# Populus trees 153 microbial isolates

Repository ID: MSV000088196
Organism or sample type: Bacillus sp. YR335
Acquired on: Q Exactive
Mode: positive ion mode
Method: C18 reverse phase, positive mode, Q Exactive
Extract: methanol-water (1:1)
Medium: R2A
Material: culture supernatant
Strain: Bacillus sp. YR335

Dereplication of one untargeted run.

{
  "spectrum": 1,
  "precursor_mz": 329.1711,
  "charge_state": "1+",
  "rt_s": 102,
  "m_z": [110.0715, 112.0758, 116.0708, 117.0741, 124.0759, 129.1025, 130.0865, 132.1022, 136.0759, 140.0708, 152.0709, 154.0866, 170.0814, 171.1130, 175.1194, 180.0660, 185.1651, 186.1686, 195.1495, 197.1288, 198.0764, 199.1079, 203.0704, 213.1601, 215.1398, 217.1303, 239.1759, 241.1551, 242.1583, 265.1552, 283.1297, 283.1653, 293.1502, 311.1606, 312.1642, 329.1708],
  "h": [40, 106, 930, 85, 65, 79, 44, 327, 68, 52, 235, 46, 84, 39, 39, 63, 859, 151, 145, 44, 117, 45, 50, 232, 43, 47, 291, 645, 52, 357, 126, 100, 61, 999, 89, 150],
  "annotation": ["", "C6H10NO+", "C5H10NO2+", "", "C7H10NO+", "C6H13N2O+", "C6H12NO2+", "C6H14NO2+", "C8H10NO+", "C7H10NO2+", "C8H10NO2+", "C8H12NO2+", "C8H12NO3+", "", "", "C9H10NO3+", "C10H21N2O+", "", "C11H19N2O+", "C10H17N2O2+", "C9H12NO4+", "C9H15N2O3+", "C12H11O3+", "C11H21N2O2+", "C10H19N2O3+", "", "C13H23N2O2+", "C12H21N2O3+", "", "C14H21N2O3+", "C13H19N2O5+", "C14H23N2O4+", "C15H21N2O4+", "C15H23N2O5+", "", "C15H25N2O6+ precursor"]
}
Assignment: C15H25N2O6+; most likely C15H24N2O6 as [M+H]+. No structure assigned.

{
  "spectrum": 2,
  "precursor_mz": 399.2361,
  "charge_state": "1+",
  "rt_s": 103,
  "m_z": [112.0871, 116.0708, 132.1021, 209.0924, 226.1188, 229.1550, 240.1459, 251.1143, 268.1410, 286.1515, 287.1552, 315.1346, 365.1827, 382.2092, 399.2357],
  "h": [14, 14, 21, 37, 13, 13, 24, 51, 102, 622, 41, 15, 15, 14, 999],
  "annotation": ["", "", "", "C10H13N2O3+", "", "", "", "C11H15N4O3+", "C11H18N5O3+", "C11H20N5O4+", "", "", "", "", "C17H31N6O5+ precursor"]
}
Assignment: C17H31N6O5+; most likely C17H30N6O5 as [M+H]+. No structure assigned.

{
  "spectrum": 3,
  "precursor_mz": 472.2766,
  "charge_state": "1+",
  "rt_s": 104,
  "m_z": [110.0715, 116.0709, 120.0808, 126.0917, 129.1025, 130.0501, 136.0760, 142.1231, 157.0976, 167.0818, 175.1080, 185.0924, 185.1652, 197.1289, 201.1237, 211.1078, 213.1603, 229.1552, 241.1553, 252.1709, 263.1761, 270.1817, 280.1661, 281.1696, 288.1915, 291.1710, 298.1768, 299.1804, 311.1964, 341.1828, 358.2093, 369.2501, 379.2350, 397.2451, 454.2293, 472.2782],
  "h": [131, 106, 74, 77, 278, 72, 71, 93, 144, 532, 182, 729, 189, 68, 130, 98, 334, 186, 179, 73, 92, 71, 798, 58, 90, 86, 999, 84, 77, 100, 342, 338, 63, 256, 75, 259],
  "annotation": ["C5H8N3+", "C5H10NO2+", "", "C7H12NO+", "C6H13N2O+", "C5H8NO3+", "C8H10NO+", "C8H16NO+", "C7H13N2O2+", "C8H11N2O2+", "C7H15N2O3+", "C8H13N2O3+", "C10H21N2O+", "C10H17N2O2+", "C9H17N2O3+", "C10H15N2O3+", "C11H21N2O2+", "C11H21N2O3+", "C12H21N2O3+", "C13H22N3O2+", "C15H23N2O2+", "C13H24N3O3+", "C14H22N3O3+", "", "C13H26N3O4+", "C16H23N2O3+", "C14H24N3O4+", "", "C16H27N2O4+", "C15H25N4O5+", "C15H28N5O5+", "C18H33N4O4+", "C19H31N4O4+", "C19H33N4O5+", "", "C21H38N5O7+ precursor"]
}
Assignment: C21H38N5O7+; most likely C21H37N5O7 as [M+H]+. No structure assigned.

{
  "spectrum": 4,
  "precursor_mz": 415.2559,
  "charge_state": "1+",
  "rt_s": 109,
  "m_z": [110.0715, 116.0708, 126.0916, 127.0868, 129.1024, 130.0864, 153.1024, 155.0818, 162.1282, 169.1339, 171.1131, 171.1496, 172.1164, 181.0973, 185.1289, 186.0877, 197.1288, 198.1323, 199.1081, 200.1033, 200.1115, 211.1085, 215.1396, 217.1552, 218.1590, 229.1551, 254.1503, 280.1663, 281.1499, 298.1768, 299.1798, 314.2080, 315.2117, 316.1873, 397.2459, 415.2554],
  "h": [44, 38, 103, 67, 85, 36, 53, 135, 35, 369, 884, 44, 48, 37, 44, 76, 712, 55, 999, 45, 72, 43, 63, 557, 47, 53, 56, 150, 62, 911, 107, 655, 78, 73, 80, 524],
  "annotation": ["C5H8N3+", "", "C7H12NO+", "C6H11N2O+", "C6H13N2O+", "", "C8H13N2O+", "C7H11N2O2+", "", "C9H17N2O+", "C8H15N2O2+", "C9H19N2O+", "", "", "C9H17N2O2+", "C7H12N3O3+", "C10H17N2O2+", "", "C9H15N2O3+", "C8H14N3O3+", "", "C10H15N2O3+", "C10H19N2O3+", "C10H21N2O3+", "", "C11H21N2O3+", "C12H20N3O3+", "C14H22N3O3+", "C14H21N2O4+", "C14H24N3O4+", "", "C15H28N3O4+", "", "C14H26N3O5+", "C19H33N4O5+", "C19H35N4O6+ precursor"]
}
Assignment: C19H35N4O6+; most likely C19H34N4O6 as [M+H]+. No structure assigned. Likely class: Polypeptides.
Possible structures for C19H34N4O6 [M+H]+ (probability): CC(C)C(NC(=O)C(NC(=O)C1CCCN1C(=O)C(N)C(C)O)C(C)C)C(=O)O (in silico), p=18%; none of these, p=82%

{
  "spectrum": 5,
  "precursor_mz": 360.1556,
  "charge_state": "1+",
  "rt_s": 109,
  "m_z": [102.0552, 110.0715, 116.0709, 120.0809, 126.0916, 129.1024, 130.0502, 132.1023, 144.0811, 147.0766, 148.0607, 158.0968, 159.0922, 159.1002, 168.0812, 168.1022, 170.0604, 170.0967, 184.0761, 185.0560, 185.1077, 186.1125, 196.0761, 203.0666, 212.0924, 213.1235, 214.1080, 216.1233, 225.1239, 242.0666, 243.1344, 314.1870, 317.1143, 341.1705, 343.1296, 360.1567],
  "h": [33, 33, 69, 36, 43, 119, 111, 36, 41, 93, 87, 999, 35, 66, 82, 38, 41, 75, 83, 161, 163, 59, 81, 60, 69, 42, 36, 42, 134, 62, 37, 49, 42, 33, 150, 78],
  "annotation": ["", "", "C5H10NO2+", "", "C7H12NO+", "C6H13N2O+", "C5H8NO3+", "", "C10H10N+", "C5H11N2O3+", "C5H10NO4+", "C11H12N+", "", "", "C12H10N+", "", "C11H8NO+", "C12H12N+", "C12H10NO+", "C7H9N2O4+", "C12H13N2+", "", "C13H10NO+", "C7H11N2O5+", "C10H14NO4+", "C10H17N2O3+", "", "C10H18NO4+", "C11H17N2O3+", "", "", "", "C16H17N2O5+", "", "C18H19N2O5+", "C18H22N3O5+ precursor"]
}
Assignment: C18H22N3O5+; most likely C18H21N3O5 as [M+H]+. No structure assigned.
Possible structures for C18H21N3O5 [M+H]+ (probability): CC1NC(C(=O)NC(CCC(=O)O)C(=O)O)Cc2c1[nH]c1ccccc21 (in silico), p=14%; none of these, p=86%

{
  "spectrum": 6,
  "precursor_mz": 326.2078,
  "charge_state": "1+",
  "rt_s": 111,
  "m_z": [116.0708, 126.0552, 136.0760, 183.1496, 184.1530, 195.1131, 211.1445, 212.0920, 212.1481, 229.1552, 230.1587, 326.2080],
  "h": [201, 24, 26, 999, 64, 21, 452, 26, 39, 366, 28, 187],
  "annotation": ["C5H10NO2+", "", "", "C10H19N2O+", "", "", "C11H19N2O2+", "", "", "C11H21N2O3+", "", "C16H28N3O4+ precursor"]
}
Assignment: C16H28N3O4+; most likely C16H27N3O4 as [M+H]+. No structure assigned.
Possible structures for C16H27N3O4 [M+H]+ (probability): Pro-Ile-Pro, CCC(C)C(NC(=O)C1CCCN1)C(=O)N1CCCC1C(=O)O, p=47%; Pro-Leu-Pro, CC(C)CC(NC(=O)C1CCCN1)C(=O)N1CCCC1C(=O)O, p=14%; none of these, p=39%

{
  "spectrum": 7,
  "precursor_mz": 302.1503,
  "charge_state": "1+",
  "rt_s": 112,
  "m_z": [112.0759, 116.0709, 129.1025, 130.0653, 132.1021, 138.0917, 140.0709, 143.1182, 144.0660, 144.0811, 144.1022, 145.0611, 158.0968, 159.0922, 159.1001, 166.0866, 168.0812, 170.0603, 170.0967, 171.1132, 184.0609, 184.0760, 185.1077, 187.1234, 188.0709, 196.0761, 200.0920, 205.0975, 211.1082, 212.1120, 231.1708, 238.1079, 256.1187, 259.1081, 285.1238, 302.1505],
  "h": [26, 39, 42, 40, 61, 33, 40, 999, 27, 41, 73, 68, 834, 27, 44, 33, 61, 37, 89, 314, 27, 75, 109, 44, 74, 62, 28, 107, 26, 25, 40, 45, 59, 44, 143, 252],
  "annotation": ["", "", "C6H13N2O+", "", "C6H14NO2+", "", "C7H10NO2+", "C7H15N2O+", "", "C10H10N+", "C7H14NO2+", "C5H9N2O3+", "C11H12N+", "", "", "", "C12H10N+", "", "C12H12N+", "C8H15N2O2+", "", "C12H10NO+", "C12H13N2+", "C12H15N2+", "C11H10NO2+", "C13H10NO+", "", "C11H13N2O2+", "", "", "", "", "", "C14H15N2O3+", "C16H17N2O3+", "C16H20N3O3+ precursor"]
}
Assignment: C16H20N3O3+; most likely C16H19N3O3 as [M+H]+. No structure assigned.
Possible structures for C16H19N3O3 [M+H]+ (probability): CC(NC(=O)C1Cc2c([nH]c3ccccc23)C(C)N1)C(=O)O (in silico), p=16%; none of these, p=84%

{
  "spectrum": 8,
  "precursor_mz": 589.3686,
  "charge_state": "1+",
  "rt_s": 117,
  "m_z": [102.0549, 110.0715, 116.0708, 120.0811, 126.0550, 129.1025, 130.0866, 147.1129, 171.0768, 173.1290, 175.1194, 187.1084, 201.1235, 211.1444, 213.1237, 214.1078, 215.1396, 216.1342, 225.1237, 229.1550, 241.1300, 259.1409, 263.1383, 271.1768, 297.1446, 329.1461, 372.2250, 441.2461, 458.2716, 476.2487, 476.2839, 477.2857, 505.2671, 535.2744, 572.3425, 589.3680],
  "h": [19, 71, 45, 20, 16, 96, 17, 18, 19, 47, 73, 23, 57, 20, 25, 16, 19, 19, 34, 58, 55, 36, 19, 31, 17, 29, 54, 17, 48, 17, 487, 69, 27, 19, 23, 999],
  "annotation": ["", "C5H8N3+", "C5H10NO2+", "", "", "C6H13N2O+", "", "", "", "C8H17N2O2+", "C6H15N4O2+", "C8H15N2O3+", "C9H17N2O3+", "C11H19N2O2+", "C10H17N2O3+", "", "", "", "C11H17N2O3+", "C11H21N2O3+", "C10H17N4O3+", "", "", "C12H23N4O3+", "", "C13H21N4O6+", "C16H30N5O5+", "", "C19H36N7O6+", "", "C19H38N7O7+", "", "", "", "C25H46N7O8+", "C25H49N8O8+ precursor"]
}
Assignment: Composition C25H49N8O8+; not identified further.

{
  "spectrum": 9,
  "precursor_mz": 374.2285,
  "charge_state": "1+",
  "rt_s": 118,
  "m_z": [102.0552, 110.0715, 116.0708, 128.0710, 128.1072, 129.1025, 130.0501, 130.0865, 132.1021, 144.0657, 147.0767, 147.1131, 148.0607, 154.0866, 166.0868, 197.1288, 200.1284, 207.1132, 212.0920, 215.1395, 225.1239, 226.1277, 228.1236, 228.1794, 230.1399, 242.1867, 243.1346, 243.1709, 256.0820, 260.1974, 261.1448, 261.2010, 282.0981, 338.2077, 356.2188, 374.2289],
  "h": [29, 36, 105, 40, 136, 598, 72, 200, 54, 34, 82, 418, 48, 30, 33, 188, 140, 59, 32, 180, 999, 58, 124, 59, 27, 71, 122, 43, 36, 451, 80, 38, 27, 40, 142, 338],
  "annotation": ["", "", "C5H10NO2+", "", "C7H14NO+", "C6H13N2O+", "C5H8NO3+", "C6H12NO2+", "C6H14NO2+", "", "C5H11N2O3+", "C6H15N2O2+", "C5H10NO4+", "", "", "C10H17N2O2+", "C10H18NO3+", "", "", "C10H19N2O3+", "C11H17N2O3+", "", "C11H18NO4+", "", "", "C12H24N3O2+", "C11H19N2O4+", "C12H23N2O3+", "", "C12H26N3O3+", "C11H21N2O5+", "", "", "C17H28N3O4+", "C17H30N3O5+", "C17H32N3O6+ precursor"]
}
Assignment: C17H32N3O6+; most likely C17H31N3O6 as [M+H]+. No structure assigned.

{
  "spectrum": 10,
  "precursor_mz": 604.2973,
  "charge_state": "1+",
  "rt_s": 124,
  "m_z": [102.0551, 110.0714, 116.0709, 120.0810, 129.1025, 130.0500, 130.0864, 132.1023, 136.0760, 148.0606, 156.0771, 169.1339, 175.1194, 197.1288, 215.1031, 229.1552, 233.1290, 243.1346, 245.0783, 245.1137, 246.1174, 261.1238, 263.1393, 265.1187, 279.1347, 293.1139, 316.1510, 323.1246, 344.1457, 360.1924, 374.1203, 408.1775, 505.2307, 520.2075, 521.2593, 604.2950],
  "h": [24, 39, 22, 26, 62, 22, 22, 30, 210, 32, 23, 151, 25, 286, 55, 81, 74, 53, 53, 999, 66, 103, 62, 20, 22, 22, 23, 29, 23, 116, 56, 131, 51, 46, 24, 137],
  "annotation": ["", "", "", "", "C6H13N2O+", "", "", "", "C8H10NO+", "", "", "C9H17N2O+", "", "C10H17N2O2+", "C9H15N2O4+", "C11H21N2O3+", "C13H17N2O2+", "C11H19N2O4+", "", "C10H17N2O5+", "", "C14H17N2O3+", "C14H19N2O3+", "", "", "", "", "", "", "C19H26N3O4+", "C14H20N3O9+", "C19H26N3O7+", "C24H33N4O8+", "", "", "C29H42N5O9+ precursor"]
}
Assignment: C29H42N5O9+; most likely C29H41N5O9 as [M+H]+. No structure assigned. Likely class: Polypeptides.
Possible structures for C29H41N5O9 [M+H]+ (probability): CC(C)C(N)C(=O)N1CCCC1C(=O)NC(Cc1ccc(O)cc1)C(=O)N1CCCC1C(=O)NC(CCC(=O)O)C(=O)O (in silico), p=22%; none of these, p=78%

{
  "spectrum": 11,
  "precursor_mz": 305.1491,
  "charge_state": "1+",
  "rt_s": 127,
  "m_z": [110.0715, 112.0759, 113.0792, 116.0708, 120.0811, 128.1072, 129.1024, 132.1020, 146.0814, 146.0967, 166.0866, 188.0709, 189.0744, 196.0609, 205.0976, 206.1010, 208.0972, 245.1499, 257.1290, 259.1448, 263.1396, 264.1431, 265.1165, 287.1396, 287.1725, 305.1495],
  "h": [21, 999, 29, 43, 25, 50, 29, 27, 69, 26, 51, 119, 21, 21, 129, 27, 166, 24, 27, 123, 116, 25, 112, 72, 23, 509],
  "annotation": ["", "C6H10NO+", "", "C5H10NO2+", "", "C7H14NO+", "", "", "C6H12NO3+", "", "C9H12NO2+", "C11H10NO2+", "", "", "C11H13N2O2+", "", "C11H14NO3+", "", "", "C15H19N2O2+", "C14H19N2O3+", "", "", "C16H19N2O3+", "", "C16H21N2O4+ precursor"]
}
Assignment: Tentative composition C16H21N2O4+.

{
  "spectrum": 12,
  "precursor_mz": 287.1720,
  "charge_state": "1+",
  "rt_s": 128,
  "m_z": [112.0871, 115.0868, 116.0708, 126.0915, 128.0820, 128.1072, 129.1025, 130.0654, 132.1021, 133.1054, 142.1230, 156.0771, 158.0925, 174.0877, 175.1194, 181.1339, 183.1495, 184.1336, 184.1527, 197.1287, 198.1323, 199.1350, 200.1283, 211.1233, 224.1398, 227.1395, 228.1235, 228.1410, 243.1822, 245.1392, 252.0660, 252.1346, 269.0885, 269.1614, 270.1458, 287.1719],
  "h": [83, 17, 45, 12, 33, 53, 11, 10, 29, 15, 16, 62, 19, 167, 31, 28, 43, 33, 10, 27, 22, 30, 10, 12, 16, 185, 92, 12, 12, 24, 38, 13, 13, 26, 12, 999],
  "annotation": ["C5H10N3+", "C5H11N2O+", "C5H10NO2+", "C7H12NO+", "C5H10N3O+", "C7H14NO+", "C6H13N2O+", "C9H8N+", "C6H14NO2+", "", "C8H16NO+", "C6H10N3O2+", "C6H12N3O2+", "C6H12N3O3+", "C6H15N4O2+", "C10H17N2O+", "C10H19N2O+", "C10H18NO2+", "", "C10H17N2O2+", "", "", "C10H18NO3+", "", "C11H18N3O2+", "C11H19N2O3+", "C11H18NO4+", "", "C11H23N4O2+", "", "", "C12H18N3O3+", "", "C12H21N4O3+", "C12H20N3O4+", "C12H23N4O4+ precursor"]
}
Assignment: C12H23N4O4+; most likely C12H22N4O4 as [M+H]+. No structure assigned. Likely class: Carboxylic acids and derivatives.

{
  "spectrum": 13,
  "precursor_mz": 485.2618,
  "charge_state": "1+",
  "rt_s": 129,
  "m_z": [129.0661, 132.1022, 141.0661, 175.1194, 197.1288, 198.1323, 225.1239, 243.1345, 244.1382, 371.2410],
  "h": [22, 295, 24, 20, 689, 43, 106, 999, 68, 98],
  "annotation": ["", "C6H14NO2+", "", "", "C10H17N2O2+", "", "C11H17N2O3+", "C11H19N2O4+", "", ""]
}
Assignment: Composition C22H37N4O8+; not identified further.

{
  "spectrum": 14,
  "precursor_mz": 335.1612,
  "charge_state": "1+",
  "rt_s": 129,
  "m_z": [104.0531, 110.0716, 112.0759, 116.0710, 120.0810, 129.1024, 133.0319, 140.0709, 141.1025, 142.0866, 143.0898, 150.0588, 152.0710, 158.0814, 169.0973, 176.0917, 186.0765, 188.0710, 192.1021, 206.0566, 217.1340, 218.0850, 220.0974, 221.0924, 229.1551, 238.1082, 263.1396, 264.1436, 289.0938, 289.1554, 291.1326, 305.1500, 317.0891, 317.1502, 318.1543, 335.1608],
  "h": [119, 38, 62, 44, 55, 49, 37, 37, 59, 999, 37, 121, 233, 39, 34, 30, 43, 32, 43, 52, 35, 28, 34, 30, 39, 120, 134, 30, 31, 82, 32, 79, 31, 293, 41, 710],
  "annotation": ["", "", "C6H10NO+", "C5H10NO2+", "", "C6H13N2O+", "", "", "C7H13N2O+", "C7H12NO2+", "", "", "C8H10NO2+", "", "", "", "C8H12NO4+", "", "C11H14NO2+", "", "", "", "", "", "", "C12H16NO4+", "C14H19N2O3+", "", "", "C16H21N2O3+", "", "C16H21N2O4+", "", "C17H21N2O4+", "", "C17H23N2O5+ precursor"]
}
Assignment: C17H23N2O5+; most likely C17H22N2O5 as [M+H]+. No structure assigned. Likely class: Carboxylic acids and derivatives.

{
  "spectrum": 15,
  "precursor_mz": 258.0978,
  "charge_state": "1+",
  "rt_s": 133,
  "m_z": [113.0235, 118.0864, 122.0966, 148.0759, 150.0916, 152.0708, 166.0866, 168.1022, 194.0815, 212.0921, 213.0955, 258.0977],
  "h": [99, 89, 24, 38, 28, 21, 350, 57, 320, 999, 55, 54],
  "annotation": ["C5H5O3+", "C5H12NO2+", "", "", "", "", "C9H12NO2+", "C9H14NO2+", "C10H12NO3+", "C10H14NO4+", "", "C11H16NO6+ precursor"]
}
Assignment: Composition C11H16NO6+; not identified further. Likely class: Carboxylic acids and derivatives.

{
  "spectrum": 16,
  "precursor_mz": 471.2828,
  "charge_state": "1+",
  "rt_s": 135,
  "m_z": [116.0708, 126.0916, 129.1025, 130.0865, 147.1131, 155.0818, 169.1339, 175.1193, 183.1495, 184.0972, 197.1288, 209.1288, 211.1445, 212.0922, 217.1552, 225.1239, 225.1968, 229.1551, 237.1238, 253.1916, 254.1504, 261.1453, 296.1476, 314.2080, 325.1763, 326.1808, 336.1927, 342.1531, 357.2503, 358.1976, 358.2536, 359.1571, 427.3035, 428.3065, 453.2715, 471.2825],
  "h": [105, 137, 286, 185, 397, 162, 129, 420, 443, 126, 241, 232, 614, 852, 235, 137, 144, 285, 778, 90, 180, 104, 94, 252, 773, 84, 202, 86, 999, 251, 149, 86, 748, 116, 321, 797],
  "annotation": ["C5H10NO2+", "C7H12NO+", "C6H13N2O+", "C6H12NO2+", "C6H15N2O2+", "C7H11N2O2+", "C9H17N2O+", "C6H15N4O2+", "C10H19N2O+", "C9H14NO3+", "C10H17N2O2+", "C11H17N2O2+", "C11H19N2O2+", "C10H14NO4+", "C10H21N2O3+", "C11H17N2O3+", "C13H25N2O+", "C11H21N2O3+", "C12H17N2O3+", "C14H25N2O2+", "C12H20N3O3+", "C11H21N2O5+", "", "C15H28N3O4+", "C16H25N2O5+", "", "C17H26N3O4+", "", "C17H33N4O4+", "C16H28N3O6+", "", "C14H23N4O7+", "", "", "C22H37N4O6+", "C22H39N4O7+ precursor"]
}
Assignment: C22H39N4O7+; most likely C22H38N4O7 as [M+H]+. No structure assigned. Likely class: Polypeptides.

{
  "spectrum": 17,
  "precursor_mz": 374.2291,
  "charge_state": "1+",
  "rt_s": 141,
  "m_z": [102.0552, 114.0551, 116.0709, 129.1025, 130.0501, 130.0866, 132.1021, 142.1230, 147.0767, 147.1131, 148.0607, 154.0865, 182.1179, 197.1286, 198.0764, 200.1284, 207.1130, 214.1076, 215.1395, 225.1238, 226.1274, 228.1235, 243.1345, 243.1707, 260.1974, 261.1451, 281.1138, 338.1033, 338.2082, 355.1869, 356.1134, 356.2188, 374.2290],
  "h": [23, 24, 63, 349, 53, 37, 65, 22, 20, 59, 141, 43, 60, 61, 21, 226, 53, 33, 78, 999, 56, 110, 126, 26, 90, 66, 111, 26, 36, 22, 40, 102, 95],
  "annotation": ["", "", "C5H10NO2+", "C6H13N2O+", "C5H8NO3+", "", "C6H14NO2+", "", "", "C6H15N2O2+", "C5H10NO4+", "C8H12NO2+", "C10H16NO2+", "C10H17N2O2+", "", "C10H18NO3+", "", "", "C10H19N2O3+", "C11H17N2O3+", "", "C11H18NO4+", "C11H19N2O4+", "", "C12H26N3O3+", "C11H21N2O5+", "", "", "", "", "", "C17H30N3O5+", "C17H32N3O6+ precursor"]
}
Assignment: C17H32N3O6+; most likely C17H31N3O6 as [M+H]+. No structure assigned.

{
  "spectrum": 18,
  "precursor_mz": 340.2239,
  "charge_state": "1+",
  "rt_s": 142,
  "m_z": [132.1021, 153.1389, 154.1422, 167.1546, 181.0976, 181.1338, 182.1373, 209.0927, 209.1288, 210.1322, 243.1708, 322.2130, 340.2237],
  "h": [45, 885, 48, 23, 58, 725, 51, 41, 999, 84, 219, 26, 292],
  "annotation": ["C6H14NO2+", "C9H17N2+", "", "", "C9H13N2O2+", "C10H17N2O+", "", "C10H13N2O3+", "C11H17N2O2+", "", "C12H23N2O3+", "", "C17H30N3O4+ precursor"]
}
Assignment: C17H30N3O4+; most likely C17H29N3O4 as [M+H]+. No structure assigned.
